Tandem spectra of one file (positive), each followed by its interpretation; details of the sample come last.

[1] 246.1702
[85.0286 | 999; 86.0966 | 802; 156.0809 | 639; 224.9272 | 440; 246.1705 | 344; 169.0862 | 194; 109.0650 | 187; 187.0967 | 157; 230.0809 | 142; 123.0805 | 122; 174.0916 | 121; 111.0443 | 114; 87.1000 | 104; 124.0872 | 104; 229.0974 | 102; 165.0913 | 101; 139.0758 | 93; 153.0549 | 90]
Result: Ion formula C12H24NO4+; adduct and structure open. Estimated probability 0.90. Elutes at 105 s.
Assigned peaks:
- m/z 85.0286 C4H5O2+
- m/z 86.0966 C5H12N+
- m/z 109.0650 C7H9O+
- m/z 111.0443 C6H7O2+
- m/z 165.0913 C10H13O2+
- m/z 169.0862 C9H13O3+
- m/z 187.0967 C9H15O4+
- m/z 246.1705 C12H24NO4+ precursor

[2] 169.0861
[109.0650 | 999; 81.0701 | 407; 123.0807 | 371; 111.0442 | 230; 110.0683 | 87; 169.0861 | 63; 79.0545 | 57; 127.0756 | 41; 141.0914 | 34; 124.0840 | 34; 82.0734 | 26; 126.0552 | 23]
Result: Ion formula C9H13O3+; adduct and structure open. Estimated probability 1.00. Elutes at 91 s.
Assigned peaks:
- m/z 79.0545 C6H7+
- m/z 81.0701 C6H9+
- m/z 109.0650 C7H9O+
- m/z 111.0442 C6H7O2+
- m/z 127.0756 C7H11O2+
- m/z 169.0861 C9H13O3+ precursor

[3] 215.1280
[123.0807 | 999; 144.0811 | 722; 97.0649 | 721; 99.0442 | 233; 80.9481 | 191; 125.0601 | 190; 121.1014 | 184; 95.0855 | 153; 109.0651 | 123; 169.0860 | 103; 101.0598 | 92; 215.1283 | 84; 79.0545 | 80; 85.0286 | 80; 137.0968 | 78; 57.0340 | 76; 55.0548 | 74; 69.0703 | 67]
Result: C11H19O4+; most likely C11H18O4 as [M+H]+. No structure assigned. Estimated probability 0.92. Elutes at 111 s.
Assigned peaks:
- m/z 55.0548 C4H7+
- m/z 57.0340 C3H5O+
- m/z 69.0703 C5H9+
- m/z 79.0545 C6H7+
- m/z 85.0286 C4H5O2+
- m/z 95.0855 C7H11+
- m/z 97.0649 C6H9O+
- m/z 99.0442 C5H7O2+
- m/z 101.0598 C5H9O2+
- m/z 109.0651 C7H9O+
- m/z 121.1014 C9H13+
- m/z 125.0601 C7H9O2+
- m/z 137.0968 C9H13O+
- m/z 169.0860 C9H13O3+
- m/z 215.1283 C11H19O4+ precursor

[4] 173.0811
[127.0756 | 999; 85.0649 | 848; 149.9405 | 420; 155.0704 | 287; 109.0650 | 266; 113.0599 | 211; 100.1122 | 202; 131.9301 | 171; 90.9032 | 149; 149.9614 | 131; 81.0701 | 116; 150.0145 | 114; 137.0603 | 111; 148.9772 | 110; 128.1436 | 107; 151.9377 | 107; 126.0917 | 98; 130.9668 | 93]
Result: C8H13O4+; most likely C8H12O4 as [M+H]+. No structure assigned. Estimated probability 0.93. Elutes at 97 s.
Assigned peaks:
- m/z 81.0701 C6H9+
- m/z 85.0649 C5H9O+
- m/z 109.0650 C7H9O+
- m/z 113.0599 C6H9O2+
- m/z 127.0756 C7H11O2+
- m/z 137.0603 C8H9O2+
- m/z 155.0704 C8H11O3+

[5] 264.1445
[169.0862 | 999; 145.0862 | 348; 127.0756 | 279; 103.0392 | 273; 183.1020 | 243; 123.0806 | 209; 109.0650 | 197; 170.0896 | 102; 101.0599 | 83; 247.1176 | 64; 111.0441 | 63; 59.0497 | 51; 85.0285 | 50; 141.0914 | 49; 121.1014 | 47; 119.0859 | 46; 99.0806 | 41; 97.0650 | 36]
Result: Ion formula C11H22NO6+; adduct and structure open. Estimated probability 0.99. Elutes at 102 s.
Assigned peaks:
- m/z 59.0497 C3H7O+
- m/z 85.0285 C4H5O2+
- m/z 99.0806 C6H11O+
- m/z 101.0599 C5H9O2+
- m/z 103.0392 C4H7O3+
- m/z 109.0650 C7H9O+
- m/z 111.0441 C6H7O2+
- m/z 119.0859 C9H11+
- m/z 121.1014 C9H13+
- m/z 127.0756 C7H11O2+
- m/z 141.0914 C8H13O2+
- m/z 145.0862 C7H13O3+
- m/z 169.0862 C9H13O3+
- m/z 183.1020 C10H15O3+
- m/z 247.1176 C11H19O6+

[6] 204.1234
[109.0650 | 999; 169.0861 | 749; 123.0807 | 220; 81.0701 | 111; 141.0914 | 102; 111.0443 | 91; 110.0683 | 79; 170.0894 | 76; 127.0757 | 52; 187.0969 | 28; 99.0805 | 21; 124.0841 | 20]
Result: Ion formula C9H18NO4+; adduct and structure open. Likely class: Lactones. Estimated probability 1.00. Elutes at 99 s.
Assigned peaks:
- m/z 81.0701 C6H9+
- m/z 109.0650 C7H9O+
- m/z 111.0443 C6H7O2+
- m/z 127.0757 C7H11O2+
- m/z 141.0914 C8H13O2+
- m/z 169.0861 C9H13O3+

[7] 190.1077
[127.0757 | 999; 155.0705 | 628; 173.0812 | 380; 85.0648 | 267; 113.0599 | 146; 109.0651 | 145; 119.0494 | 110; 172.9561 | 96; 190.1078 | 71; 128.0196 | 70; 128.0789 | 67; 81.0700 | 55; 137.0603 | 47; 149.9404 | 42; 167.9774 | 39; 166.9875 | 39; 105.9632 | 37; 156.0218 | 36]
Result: C8H16NO4+; most likely C8H12O4 as [M+NH4]+. No structure assigned. Estimated probability 0.96. Elutes at 97 s.
Assigned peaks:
- m/z 81.0700 C6H9+
- m/z 85.0648 C5H9O+
- m/z 109.0651 C7H9O+
- m/z 113.0599 C6H9O2+
- m/z 119.0494 C8H7O+
- m/z 127.0757 C7H11O2+
- m/z 137.0603 C8H9O2+
- m/z 155.0705 C8H11O3+
- m/z 173.0812 C8H13O4+
- m/z 190.1078 C8H16NO4+ precursor
Ranked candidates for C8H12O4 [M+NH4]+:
- 0.11 CC1(CCC(=O)O)CCC(=O)O1 (in silico)
- 0.08 2-(7-oxooxepan-2-yl)acetic acid, O=C(O)CC1CCCCC(=O)O1
- 0.04 CC1(C)OC(=O)CC1CC(=O)O
- 0.04 2-(3,3-dimethyl-5-oxooxolan-2-yl)acetic acid, CC1(C)CC(=O)OC1CC(=O)O
- 0.73 none of these

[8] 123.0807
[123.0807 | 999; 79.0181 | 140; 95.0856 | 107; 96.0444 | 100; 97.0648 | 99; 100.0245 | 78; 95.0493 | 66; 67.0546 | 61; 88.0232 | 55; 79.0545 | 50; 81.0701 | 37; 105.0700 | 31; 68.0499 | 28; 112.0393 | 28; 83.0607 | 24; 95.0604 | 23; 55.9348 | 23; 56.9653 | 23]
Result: Ion formula C8H11O+; adduct and structure open. Estimated probability 1.00. Elutes at 112 s.
Assigned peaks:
- m/z 67.0546 C5H7+
- m/z 79.0181 C5H3O+
- m/z 79.0545 C6H7+
- m/z 81.0701 C6H9+
- m/z 95.0493 C6H7O+
- m/z 95.0856 C7H11+
- m/z 97.0648 C6H9O+
- m/z 105.0700 C8H9+

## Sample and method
Sample origin: Mus musculus
MS platform: Q Exactive
Study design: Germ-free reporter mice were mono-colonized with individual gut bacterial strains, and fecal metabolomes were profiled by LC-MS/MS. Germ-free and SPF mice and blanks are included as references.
Treatment: mono-colonized with Bacteroides ovatus
Material: feces
Dataset: Mono-Colonized GF Reporter Mice
